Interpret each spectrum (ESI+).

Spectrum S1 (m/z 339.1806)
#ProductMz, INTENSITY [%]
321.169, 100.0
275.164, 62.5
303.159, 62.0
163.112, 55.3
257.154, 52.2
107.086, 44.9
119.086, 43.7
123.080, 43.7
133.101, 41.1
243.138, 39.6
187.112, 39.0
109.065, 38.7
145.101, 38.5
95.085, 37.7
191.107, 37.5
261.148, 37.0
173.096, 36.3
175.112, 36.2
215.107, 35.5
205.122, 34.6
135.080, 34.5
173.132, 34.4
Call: The ion is C18H27O6+. (p = 0.99). Observed at 6.8 min.

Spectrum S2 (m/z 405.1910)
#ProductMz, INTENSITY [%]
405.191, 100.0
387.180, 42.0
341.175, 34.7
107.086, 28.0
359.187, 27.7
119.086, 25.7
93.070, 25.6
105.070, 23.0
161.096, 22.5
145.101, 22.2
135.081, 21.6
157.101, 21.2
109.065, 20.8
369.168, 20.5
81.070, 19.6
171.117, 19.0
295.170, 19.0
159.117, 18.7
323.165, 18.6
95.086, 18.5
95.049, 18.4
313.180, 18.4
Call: Likely formula C22H28O7 ([M+H]+, ion C22H29O7+). (p = 0.93). Observed at 6.7 min.

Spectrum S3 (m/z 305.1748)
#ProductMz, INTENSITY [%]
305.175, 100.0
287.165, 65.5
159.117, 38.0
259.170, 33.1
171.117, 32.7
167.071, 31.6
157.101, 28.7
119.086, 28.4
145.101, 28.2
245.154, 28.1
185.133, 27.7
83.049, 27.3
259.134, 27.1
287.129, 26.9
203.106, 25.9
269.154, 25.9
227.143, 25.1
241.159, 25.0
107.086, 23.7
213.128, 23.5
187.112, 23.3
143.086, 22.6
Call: The ion is C18H25O4+. (p = 1.00). Observed at 6.7 min.

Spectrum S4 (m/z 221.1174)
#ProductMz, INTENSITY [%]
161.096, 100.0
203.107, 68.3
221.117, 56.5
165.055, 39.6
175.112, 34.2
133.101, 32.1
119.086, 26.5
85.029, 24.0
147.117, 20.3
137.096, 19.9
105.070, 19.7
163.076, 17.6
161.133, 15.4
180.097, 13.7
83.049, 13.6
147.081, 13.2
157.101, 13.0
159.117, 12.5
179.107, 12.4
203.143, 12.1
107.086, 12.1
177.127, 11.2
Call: The ion is C13H17O3+. (p = 1.00). Observed at 6.6 min.

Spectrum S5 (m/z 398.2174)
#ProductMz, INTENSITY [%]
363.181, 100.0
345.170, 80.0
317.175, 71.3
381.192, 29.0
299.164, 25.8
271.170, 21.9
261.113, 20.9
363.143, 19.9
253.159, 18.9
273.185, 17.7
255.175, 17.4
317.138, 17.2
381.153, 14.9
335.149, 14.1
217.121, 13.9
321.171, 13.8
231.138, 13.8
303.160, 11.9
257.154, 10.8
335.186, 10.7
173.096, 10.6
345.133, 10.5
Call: Main product ions: 363.181 C20H27O6+, 345.170 C20H25O5+, 317.175 C19H25O4+. Likely formula C20H28O7 ([M+NH4]+, ion C20H32NO7+). (p = 0.99). Observed at 6.6 min.

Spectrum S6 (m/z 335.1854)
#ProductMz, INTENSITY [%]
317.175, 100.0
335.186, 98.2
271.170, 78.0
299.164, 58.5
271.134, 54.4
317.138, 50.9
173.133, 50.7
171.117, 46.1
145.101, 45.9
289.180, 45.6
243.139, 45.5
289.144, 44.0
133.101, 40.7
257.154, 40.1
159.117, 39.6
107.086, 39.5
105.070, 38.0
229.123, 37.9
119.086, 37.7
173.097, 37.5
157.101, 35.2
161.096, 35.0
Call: Fragment formulas: 317.175 C19H25O4+, 299.164 C19H23O3+, 271.170 C18H23O2+, 271.134 C17H19O3+. The ion is C19H27O5+. (p = 1.00). Observed at 6.8 min.

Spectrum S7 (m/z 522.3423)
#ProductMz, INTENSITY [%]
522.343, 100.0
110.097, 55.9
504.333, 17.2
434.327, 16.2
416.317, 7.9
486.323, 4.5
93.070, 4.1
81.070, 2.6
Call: The ion is C29H48NO7+. (p = 0.99). Observed at 7.0 min.

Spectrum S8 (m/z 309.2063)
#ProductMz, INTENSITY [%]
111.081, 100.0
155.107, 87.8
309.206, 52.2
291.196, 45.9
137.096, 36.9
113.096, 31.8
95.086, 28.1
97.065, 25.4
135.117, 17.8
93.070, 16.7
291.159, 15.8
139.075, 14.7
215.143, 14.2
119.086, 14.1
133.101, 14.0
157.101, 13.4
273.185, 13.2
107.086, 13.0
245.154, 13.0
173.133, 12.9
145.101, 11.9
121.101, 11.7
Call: The ion is C18H29O4+. (p = 0.99). Observed at 6.6 min.

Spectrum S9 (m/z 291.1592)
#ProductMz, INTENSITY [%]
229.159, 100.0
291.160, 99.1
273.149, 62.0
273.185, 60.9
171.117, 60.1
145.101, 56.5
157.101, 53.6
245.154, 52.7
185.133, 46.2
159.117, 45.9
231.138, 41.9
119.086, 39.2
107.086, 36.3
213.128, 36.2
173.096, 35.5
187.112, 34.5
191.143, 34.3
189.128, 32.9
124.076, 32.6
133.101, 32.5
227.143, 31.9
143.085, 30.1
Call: The ion is C17H23O4+. (p = 0.99). Observed at 6.8 min.

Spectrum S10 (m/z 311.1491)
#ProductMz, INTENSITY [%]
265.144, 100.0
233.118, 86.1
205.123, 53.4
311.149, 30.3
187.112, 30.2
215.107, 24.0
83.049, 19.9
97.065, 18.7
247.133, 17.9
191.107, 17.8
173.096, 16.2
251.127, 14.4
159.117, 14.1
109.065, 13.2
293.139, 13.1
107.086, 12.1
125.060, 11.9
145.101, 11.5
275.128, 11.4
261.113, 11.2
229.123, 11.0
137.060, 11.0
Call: Likely formula C16H22O6 ([M+H]+, ion C16H23O6+). (p = 0.97). Observed at 6.6 min.

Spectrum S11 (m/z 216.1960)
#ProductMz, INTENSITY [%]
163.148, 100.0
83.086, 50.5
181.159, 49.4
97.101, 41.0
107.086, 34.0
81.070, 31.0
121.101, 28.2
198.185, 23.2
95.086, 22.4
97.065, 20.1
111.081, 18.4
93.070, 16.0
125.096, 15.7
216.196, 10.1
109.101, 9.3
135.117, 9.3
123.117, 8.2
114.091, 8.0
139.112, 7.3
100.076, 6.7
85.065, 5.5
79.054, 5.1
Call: The ion is C12H26NO2+. (p = 1.00). Observed at 6.8 min.

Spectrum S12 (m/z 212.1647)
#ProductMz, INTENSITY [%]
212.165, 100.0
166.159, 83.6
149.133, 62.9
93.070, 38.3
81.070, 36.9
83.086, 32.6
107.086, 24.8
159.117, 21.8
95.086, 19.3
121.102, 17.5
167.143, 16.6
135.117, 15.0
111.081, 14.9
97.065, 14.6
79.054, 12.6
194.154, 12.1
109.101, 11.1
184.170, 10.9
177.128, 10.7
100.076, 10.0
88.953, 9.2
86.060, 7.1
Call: The ion is C12H22NO2+. (p = 1.00). Observed at 6.7 min.

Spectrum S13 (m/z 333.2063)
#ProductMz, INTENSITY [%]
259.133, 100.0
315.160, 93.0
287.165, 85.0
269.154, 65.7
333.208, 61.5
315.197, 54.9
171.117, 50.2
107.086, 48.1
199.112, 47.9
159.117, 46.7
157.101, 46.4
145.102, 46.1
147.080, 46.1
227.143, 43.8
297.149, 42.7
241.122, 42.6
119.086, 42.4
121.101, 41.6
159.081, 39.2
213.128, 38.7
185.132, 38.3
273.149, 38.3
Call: The ion is C20H29O4+. (p = 1.00). Observed at 6.8 min.

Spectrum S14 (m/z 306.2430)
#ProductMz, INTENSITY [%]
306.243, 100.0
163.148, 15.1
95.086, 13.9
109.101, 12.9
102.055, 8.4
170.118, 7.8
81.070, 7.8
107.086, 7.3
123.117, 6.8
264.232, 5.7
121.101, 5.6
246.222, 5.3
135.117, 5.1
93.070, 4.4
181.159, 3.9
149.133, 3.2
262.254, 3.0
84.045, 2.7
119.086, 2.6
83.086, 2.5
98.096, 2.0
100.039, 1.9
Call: The ion is C19H32NO2+. (p = 0.99). Observed at 6.6 min.

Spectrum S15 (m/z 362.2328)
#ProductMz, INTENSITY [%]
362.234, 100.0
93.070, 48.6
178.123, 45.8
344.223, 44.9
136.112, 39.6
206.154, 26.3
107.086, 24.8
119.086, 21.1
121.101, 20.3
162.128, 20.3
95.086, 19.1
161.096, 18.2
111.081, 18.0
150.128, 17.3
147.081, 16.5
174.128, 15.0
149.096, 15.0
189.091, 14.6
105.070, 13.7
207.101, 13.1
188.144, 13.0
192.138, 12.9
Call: Fragment formulas: 344.223 C21H30NO3+, 206.154 C13H20NO+, 178.123 C11H16NO+, 136.112 C9H14N+, 107.086 C8H11+, 93.070 C7H9+. Likely formula C21H31NO4 ([M+H]+, ion C21H32NO4+). (p = 0.83). Observed at 6.9 min.

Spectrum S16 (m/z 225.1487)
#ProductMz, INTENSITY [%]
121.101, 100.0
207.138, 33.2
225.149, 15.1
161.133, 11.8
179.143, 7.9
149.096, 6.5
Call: Likely formula C13H20O3 ([M+H]+, ion C13H21O3+). (p = 0.94). Observed at 6.6 min.

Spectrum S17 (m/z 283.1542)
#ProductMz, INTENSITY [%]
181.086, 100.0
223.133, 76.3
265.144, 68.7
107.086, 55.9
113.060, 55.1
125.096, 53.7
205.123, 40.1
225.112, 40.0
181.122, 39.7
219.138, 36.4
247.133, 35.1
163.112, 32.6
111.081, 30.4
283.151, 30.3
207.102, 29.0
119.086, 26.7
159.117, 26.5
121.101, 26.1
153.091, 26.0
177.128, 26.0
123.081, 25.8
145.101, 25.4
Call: Peaks explained: 265.144 C15H21O4+, 223.133 C13H19O3+, 181.086 C10H13O3+, 125.096 C8H13O+, 113.060 C6H9O2+, 107.086 C8H11+. The ion is C15H23O5+. (p = 1.00). Observed at 6.6 min.

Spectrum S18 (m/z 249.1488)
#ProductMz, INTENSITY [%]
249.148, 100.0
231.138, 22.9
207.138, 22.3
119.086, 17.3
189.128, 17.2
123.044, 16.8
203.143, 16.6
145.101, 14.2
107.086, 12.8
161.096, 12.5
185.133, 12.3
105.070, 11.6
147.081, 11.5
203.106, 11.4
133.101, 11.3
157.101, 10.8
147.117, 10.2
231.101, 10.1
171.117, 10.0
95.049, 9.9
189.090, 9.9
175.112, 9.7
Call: Fragment formulas: 231.138 C15H19O2+, 207.138 C13H19O2+. The ion is C15H21O3+. (p = 1.00). Observed at 6.7 min.

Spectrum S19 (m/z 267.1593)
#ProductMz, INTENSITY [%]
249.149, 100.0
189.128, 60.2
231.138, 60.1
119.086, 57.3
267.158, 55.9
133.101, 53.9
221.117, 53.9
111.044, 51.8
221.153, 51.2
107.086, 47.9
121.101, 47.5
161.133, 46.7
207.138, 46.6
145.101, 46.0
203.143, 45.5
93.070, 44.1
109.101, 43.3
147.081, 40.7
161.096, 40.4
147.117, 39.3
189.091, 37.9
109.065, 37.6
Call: Unknown. Observed at 6.7 min.

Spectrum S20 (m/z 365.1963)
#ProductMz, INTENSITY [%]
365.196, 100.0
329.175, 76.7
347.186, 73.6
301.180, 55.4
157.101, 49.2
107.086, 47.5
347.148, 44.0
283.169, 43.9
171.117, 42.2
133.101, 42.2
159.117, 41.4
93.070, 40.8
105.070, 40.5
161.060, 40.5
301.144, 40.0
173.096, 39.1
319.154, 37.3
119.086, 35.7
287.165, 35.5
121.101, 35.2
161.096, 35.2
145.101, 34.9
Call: Likely formula C20H28O6 ([M+H]+, ion C20H29O6+). (p = 0.93). Observed at 6.9 min.

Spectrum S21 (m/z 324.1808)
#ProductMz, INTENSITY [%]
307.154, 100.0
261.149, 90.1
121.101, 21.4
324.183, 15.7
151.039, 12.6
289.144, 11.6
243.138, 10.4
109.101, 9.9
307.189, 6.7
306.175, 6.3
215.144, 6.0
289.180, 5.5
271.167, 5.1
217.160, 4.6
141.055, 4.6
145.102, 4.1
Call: Assigned ions: 307.154 C17H23O5+, 261.149 C16H21O3+. The ion is C17H26NO5+. (p = 1.00). Observed at 6.9 min.

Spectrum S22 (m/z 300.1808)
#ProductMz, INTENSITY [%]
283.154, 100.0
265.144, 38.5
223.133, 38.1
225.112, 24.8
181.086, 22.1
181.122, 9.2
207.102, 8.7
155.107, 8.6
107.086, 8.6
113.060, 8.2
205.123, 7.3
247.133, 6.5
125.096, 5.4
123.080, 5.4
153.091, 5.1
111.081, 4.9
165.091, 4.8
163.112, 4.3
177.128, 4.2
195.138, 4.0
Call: Fragment formulas: 283.154 C15H23O5+, 265.144 C15H21O4+. Likely formula C15H22O5 ([M+NH4]+, ion C15H26NO5+). (p = 0.99). Observed at 6.6 min.

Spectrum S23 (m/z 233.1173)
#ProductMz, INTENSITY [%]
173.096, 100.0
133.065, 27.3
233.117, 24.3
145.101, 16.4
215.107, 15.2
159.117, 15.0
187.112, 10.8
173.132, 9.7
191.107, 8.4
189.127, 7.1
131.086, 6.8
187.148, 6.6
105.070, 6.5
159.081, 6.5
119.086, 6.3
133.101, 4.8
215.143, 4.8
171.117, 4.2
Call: Main product ions: 173.096 C12H13O+, 133.065 C9H9O+. The ion is C14H17O3+. (p = 1.00). Observed at 7.0 min.

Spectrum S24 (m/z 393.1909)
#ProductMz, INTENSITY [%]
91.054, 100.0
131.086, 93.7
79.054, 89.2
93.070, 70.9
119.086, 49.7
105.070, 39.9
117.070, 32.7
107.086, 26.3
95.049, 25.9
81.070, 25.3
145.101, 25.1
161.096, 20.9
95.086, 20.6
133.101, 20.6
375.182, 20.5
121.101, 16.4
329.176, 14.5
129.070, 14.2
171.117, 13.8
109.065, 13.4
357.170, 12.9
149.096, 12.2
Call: Assigned ions: 131.086 C10H11+, 91.054 C7H7+, 79.054 C6H7+. Likely formula C21H28O7 ([M+H]+, ion C21H29O7+). (p = 0.89). Observed at 6.8 min.

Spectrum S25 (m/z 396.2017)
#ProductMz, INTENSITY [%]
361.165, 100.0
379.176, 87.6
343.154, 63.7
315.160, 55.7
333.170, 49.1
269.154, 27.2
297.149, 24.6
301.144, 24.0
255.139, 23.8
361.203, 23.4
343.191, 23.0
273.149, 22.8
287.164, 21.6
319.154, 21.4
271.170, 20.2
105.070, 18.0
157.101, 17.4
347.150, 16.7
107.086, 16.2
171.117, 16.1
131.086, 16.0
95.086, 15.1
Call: Likely formula C20H26O7 ([M+NH4]+, ion C20H30NO7+). (p = 0.95). Observed at 6.7 min.

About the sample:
Source given for the study: environmental samples
Mass spectrometer: Q Exactive
Material: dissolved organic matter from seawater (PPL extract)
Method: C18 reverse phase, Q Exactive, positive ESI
Extract: solid phase extraction (PPL), methanol
Data set: Lab ETNP 2017 and 2018
